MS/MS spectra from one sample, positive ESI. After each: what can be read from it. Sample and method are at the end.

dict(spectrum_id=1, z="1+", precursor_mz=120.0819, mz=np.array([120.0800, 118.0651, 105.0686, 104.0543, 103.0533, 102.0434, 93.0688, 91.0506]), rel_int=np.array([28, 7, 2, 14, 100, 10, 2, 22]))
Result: Composition C8H10N+; not identified further. (p = 0.92). RT = 0.5 min.
Assigned peaks: 103.0533 C8H7+ loss of NH3; 120.0800 C8H10N+ precursor

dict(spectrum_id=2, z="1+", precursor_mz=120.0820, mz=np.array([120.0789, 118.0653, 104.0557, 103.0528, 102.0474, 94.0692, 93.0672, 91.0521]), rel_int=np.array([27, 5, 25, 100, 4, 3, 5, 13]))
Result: Composition C8H10N+; not identified further. (p = 1.00). RT = 0.6 min.
Assigned peaks: 103.0528 C8H7+ loss of NH3; 120.0789 C8H10N+ precursor

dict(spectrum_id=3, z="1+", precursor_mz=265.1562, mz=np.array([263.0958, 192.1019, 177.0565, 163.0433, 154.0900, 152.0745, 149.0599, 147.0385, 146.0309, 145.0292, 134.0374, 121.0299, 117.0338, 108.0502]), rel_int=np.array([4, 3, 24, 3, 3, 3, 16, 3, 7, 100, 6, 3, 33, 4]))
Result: Best structure, with high confidence: Feruloylputrescine, COc1cc(C=CC(=O)NCCCCN)ccc1O (C14H20N2O3, [M+H]+). (p = 0.92). RT = 0.8 min.
Ranked candidates for C14H20N2O3 [M+H]+: 0.92 Feruloylputrescine, COc1cc(C=CC(=O)NCCCCN)ccc1O; 0.08 not listed
Assigned peaks: 117.0338 C8H5O+ loss of C6H16N2O2; 145.0292 C9H5O2+ loss of C5H16N2O; 149.0599 C9H9O2+ loss of C5H12N2O

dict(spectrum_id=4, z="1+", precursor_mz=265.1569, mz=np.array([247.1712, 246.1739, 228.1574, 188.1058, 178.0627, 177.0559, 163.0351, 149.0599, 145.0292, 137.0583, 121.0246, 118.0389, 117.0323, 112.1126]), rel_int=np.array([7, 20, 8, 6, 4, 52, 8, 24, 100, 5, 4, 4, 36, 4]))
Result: Best structure, with high confidence: Feruloylputrescine, COc1cc(C=CC(=O)NCCCCN)ccc1O (C14H20N2O3, [M+H]+). (p = 0.91). RT = 1.1 min.
Ranked candidates for C14H20N2O3 [M+H]+: 0.91 Feruloylputrescine, COc1cc(C=CC(=O)NCCCCN)ccc1O; 0.09 not listed
Assigned peaks: 117.0323 C8H5O+ loss of C6H16N2O2; 137.0583 C8H9O2+ loss of C6H12N2O; 145.0292 C9H5O2+ loss of C5H16N2O; 149.0599 C9H9O2+ loss of C5H12N2O; 177.0559 C10H9O3+ feruloyl acylium; 188.1058 C12H14NO+ loss of C2H7NO2

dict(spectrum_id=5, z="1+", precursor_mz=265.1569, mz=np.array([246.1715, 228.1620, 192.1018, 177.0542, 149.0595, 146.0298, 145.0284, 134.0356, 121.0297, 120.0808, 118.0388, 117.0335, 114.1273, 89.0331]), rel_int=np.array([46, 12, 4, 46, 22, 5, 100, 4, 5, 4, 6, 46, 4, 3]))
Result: Best structure, with high confidence: Feruloylputrescine, COc1cc(C=CC(=O)NCCCCN)ccc1O (C14H20N2O3, [M+H]+). (p = 0.92). RT = 1.2 min.
Ranked candidates for C14H20N2O3 [M+H]+: 0.92 Feruloylputrescine, COc1cc(C=CC(=O)NCCCCN)ccc1O; 0.08 not listed
Assigned peaks: 114.1273 C7H16N+ loss of C7H5NO3; 117.0335 C8H5O+ loss of C6H16N2O2; 120.0808 C8H10N+ loss of C6H11NO3; 121.0297 C7H5O2+ loss of C7H16N2O; 145.0284 C9H5O2+ loss of C5H16N2O; 149.0595 C9H9O2+ loss of C5H12N2O; 177.0542 C10H9O3+ feruloyl acylium

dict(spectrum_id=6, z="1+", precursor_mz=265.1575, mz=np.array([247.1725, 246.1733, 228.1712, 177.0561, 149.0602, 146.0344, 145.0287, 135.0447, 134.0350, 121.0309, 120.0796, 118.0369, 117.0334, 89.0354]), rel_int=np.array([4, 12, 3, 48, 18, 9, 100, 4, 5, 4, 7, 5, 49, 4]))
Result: Best structure, with high confidence: Feruloylputrescine, COc1cc(C=CC(=O)NCCCCN)ccc1O (C14H20N2O3, [M+H]+). Class: Cinnamic acids and derivatives. (p = 0.94). RT = 1.2 min.
Ranked candidates for C14H20N2O3 [M+H]+: 0.94 Feruloylputrescine, COc1cc(C=CC(=O)NCCCCN)ccc1O; 0.06 not listed
Assigned peaks: 89.0354 C2H5N2O2+ loss of C12H16O; 117.0334 C8H5O+ loss of C6H16N2O2; 120.0796 C8H10N+ loss of C6H11NO3; 135.0447 C8H7O2+ loss of C6H14N2O; 145.0287 C9H5O2+ loss of C5H16N2O; 149.0602 C9H9O2+ loss of C5H12N2O; 177.0561 C10H9O3+ feruloyl acylium

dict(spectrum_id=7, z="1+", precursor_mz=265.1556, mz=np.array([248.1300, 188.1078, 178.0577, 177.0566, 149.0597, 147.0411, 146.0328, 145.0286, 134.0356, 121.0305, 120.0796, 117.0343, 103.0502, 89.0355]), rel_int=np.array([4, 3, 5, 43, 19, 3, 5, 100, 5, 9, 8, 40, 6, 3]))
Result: Best structure, with high confidence: Feruloylputrescine, COc1cc(C=CC(=O)NCCCCN)ccc1O (C14H20N2O3, [M+H]+). (p = 0.94). RT = 1.5 min.
Ranked candidates for C14H20N2O3 [M+H]+: 0.94 Feruloylputrescine, COc1cc(C=CC(=O)NCCCCN)ccc1O; 0.06 not listed
Assigned peaks: 103.0502 C3H7N2O2+ loss of C11H14O; 117.0343 C8H5O+ loss of C6H16N2O2; 120.0796 C8H10N+ loss of C6H11NO3; 145.0286 C9H5O2+ loss of C5H16N2O; 149.0597 C9H9O2+ loss of C5H12N2O

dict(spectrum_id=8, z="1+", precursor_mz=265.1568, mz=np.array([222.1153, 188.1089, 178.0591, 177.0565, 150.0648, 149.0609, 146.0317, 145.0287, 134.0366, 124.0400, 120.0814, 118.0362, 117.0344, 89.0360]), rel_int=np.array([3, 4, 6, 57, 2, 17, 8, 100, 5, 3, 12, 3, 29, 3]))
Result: Best structure, with high confidence: Feruloylputrescine, COc1cc(C=CC(=O)NCCCCN)ccc1O (C14H20N2O3, [M+H]+). (p = 0.95). RT = 1.5 min.
Ranked candidates for C14H20N2O3 [M+H]+: 0.95 Feruloylputrescine, COc1cc(C=CC(=O)NCCCCN)ccc1O; 0.05 not listed
Assigned peaks: 117.0344 C8H5O+ loss of C6H16N2O2; 120.0814 C8H10N+ loss of C6H11NO3; 145.0287 C9H5O2+ loss of C5H16N2O; 149.0609 C9H9O2+ loss of C5H12N2O

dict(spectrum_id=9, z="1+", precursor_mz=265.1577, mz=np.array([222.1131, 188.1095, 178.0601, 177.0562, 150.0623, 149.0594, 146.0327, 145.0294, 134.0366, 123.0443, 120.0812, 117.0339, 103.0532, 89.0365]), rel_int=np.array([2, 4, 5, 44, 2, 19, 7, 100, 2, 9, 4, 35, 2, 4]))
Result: Best structure, with high confidence: Feruloylputrescine, COc1cc(C=CC(=O)NCCCCN)ccc1O (C14H20N2O3, [M+H]+). Class: Cinnamic acids and derivatives. (p = 0.95). RT = 1.6 min.
Ranked candidates for C14H20N2O3 [M+H]+: 0.95 Feruloylputrescine, COc1cc(C=CC(=O)NCCCCN)ccc1O; 0.05 not listed
Assigned peaks: 89.0365 C7H5+ loss of C7H16N2O3; 117.0339 C8H5O+ loss of C6H16N2O2; 120.0812 C8H10N+ loss of C6H11NO3; 123.0443 C7H7O2+ loss of C7H14N2O; 145.0294 C9H5O2+ loss of C5H16N2O; 149.0594 C9H9O2+ loss of C5H12N2O; 177.0562 C10H9O3+ feruloyl acylium

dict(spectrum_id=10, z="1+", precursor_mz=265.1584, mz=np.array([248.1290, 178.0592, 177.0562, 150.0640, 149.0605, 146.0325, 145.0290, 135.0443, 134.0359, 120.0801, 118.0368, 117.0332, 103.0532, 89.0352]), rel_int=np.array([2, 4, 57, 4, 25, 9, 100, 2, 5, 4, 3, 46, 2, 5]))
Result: Best structure, with high confidence: Feruloylputrescine, COc1cc(C=CC(=O)NCCCCN)ccc1O (C14H20N2O3, [M+H]+). Class: Cinnamic acids and derivatives. (p = 0.96). RT = 1.6 min.
Ranked candidates for C14H20N2O3 [M+H]+: 0.96 Feruloylputrescine, COc1cc(C=CC(=O)NCCCCN)ccc1O; 0.04 not listed
Assigned peaks: 89.0352 C2H5N2O2+ loss of C12H16O; 117.0332 C8H5O+ loss of C6H16N2O2; 120.0801 C8H10N+ loss of C6H11NO3; 145.0290 C9H5O2+ loss of C5H16N2O; 149.0605 C9H9O2+ loss of C5H12N2O; 177.0562 C10H9O3+ feruloyl acylium

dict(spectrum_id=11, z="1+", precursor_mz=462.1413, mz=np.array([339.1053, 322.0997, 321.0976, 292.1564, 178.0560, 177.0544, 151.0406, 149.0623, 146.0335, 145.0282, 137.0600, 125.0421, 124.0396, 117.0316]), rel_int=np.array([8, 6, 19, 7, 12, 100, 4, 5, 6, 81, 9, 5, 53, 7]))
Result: Ion C22H24NO10+, likely [M+H]+ of C22H23NO10; structure open. (p = 0.92). RT = 1.8 min.
Ranked candidates for C22H23NO10 [M+H]+: 0.10 COc1cc(C=CC(=O)OCC2OC(OC(=O)c3cccnc3)C(O)C(O)C2O)ccc1O (in silico); 0.06 COc1cc(C=CC(=O)OCC2OC([n+]3cccc(C(=O)[O-])c3)C(O)C(O)C2O)ccc1O (in silico); 0.84 not listed
Assigned peaks: 117.0316 C8H5O+; 124.0396 C6H6NO2+; 137.0600 C8H9O2+; 145.0282 C9H5O2+; 177.0544 C10H9O3+; 321.0976 C16H17O7+ loss of C6H7NO3; 339.1053 C16H19O8+ loss of C6H5NO2

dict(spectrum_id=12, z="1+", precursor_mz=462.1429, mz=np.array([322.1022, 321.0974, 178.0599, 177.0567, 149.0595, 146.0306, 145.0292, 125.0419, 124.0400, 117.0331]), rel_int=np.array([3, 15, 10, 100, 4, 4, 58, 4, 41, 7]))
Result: Ion C22H24NO10+, likely [M+H]+ of C22H23NO10; structure open. (p = 0.95). RT = 1.9 min.
Ranked candidates for C22H23NO10 [M+H]+: 0.10 COc1cc(C=CC(=O)OCC2OC(OC(=O)c3cccnc3)C(O)C(O)C2O)ccc1O (in silico); 0.06 COc1cc(C=CC(=O)OCC2OC([n+]3cccc(C(=O)[O-])c3)C(O)C(O)C2O)ccc1O (in silico); 0.84 not listed
Assigned peaks: 117.0331 C8H5O+; 124.0400 C6H6NO2+; 145.0292 C9H5O2+; 149.0595 C9H9O2+; 321.0974 C16H17O7+ loss of C6H7NO3

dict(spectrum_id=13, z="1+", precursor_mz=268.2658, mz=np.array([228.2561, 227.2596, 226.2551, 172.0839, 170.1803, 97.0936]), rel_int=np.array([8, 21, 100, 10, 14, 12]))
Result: Composition C17H34NO+; not identified further. (p = 0.98). RT = 4.7 min.
Ranked candidates for C17H33NO [M+H]+: 0.10 CCCCC=CCCCCCCCCCNC(C)=O (in silico); 0.90 not listed
Assigned peaks: 226.2551 C15H32N+ loss of C2H2O

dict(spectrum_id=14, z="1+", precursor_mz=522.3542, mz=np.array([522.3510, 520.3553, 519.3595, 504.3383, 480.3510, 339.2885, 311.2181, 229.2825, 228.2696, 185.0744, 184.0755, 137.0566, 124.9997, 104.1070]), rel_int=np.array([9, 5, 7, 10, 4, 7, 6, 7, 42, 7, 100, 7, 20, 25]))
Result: Composition C26H53NO7P+; not identified further. (p = 1.00). RT = 5.4 min.
Assigned peaks: 104.1070 C5H14NO+; 124.9997 C2H6O4P+; 184.0755 C12H10NO+; 228.2696 C15H34N+; 311.2181 C18H31O4+; 339.2885 C21H39O3+ loss of C5H14NO4P; 504.3383 C26H51NO6P+ loss of H2O; 522.3510 C26H53NO7P+ precursor

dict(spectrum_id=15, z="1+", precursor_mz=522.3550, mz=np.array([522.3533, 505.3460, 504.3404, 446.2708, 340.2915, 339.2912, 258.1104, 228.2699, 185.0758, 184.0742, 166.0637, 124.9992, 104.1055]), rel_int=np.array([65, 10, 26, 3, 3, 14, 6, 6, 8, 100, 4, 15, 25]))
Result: Composition C26H53NO7P+; not identified further. Class: Glycerophospholipids. (p = 1.00). RT = 5.5 min.
Assigned peaks: 104.1055 C5H14NO+; 124.9992 C2H6O4P+; 228.2699 C15H34N+; 504.3404 C26H51NO6P+ loss of H2O; 522.3533 C26H53NO7P+ precursor

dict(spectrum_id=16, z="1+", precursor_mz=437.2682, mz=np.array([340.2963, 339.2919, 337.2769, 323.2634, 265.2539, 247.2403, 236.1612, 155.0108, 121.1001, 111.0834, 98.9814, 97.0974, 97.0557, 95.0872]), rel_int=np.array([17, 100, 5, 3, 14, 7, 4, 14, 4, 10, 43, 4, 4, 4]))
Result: Ion C21H42O7P+, likely [M+H]+ of C21H41O7P; structure open. (p = 0.95). RT = 5.8 min.
Assigned peaks: 121.1001 C9H13+; 247.2403 C18H31+ loss of C3H11O7P; 265.2539 C18H33O+ loss of C3H9O6P; 337.2769 C21H37O3+ loss of H5O4P; 339.2919 C21H39O3+ loss of H3PO4

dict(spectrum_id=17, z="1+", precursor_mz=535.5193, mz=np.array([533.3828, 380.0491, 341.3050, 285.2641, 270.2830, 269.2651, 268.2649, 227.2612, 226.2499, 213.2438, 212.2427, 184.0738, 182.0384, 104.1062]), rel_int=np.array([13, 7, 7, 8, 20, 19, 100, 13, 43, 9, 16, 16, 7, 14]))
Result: Composition C34H67N2O2+; not identified further. (p = 0.96). RT = 6.3 min.
Assigned peaks: 104.1062 C5H14NO+; 226.2499 C15H32N+; 268.2649 C17H34NO+

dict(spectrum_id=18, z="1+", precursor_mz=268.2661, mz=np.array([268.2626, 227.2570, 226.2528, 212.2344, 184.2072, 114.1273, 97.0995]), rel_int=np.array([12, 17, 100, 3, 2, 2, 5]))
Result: Composition C17H34NO+; not identified further. (p = 0.98). RT = 6.3 min.
Ranked candidates for C17H33NO [M+H]+: 0.10 CCCCC=CCCCCCCCCCNC(C)=O (in silico); 0.90 not listed
Assigned peaks: 97.0995 C7H13+ loss of C10H21NO; 226.2528 C15H32N+ loss of C2H2O; 268.2626 C17H34NO+ precursor

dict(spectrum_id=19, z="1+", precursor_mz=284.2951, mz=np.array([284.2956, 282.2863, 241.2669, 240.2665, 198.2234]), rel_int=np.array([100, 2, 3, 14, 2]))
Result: Composition C18H38NO+; not identified further. (p = 0.90). RT = 7.9 min.
Assigned peaks: 198.2234 C13H28N+ loss of C5H10O; 240.2665 C16H34N+ loss of C2H4O; 284.2956 C18H38NO+ precursor

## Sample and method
Organisms in the study include: Solanum lycopersicum, Capsicum annuum, Solanum umbelliferum
Acquired on: micrOTOF-Q II
Material: fruit
Fruit state: dry
Extract: ethyl acetate:methanol:water 2:2:1
Project: 3D Nightshades MTQ
Repository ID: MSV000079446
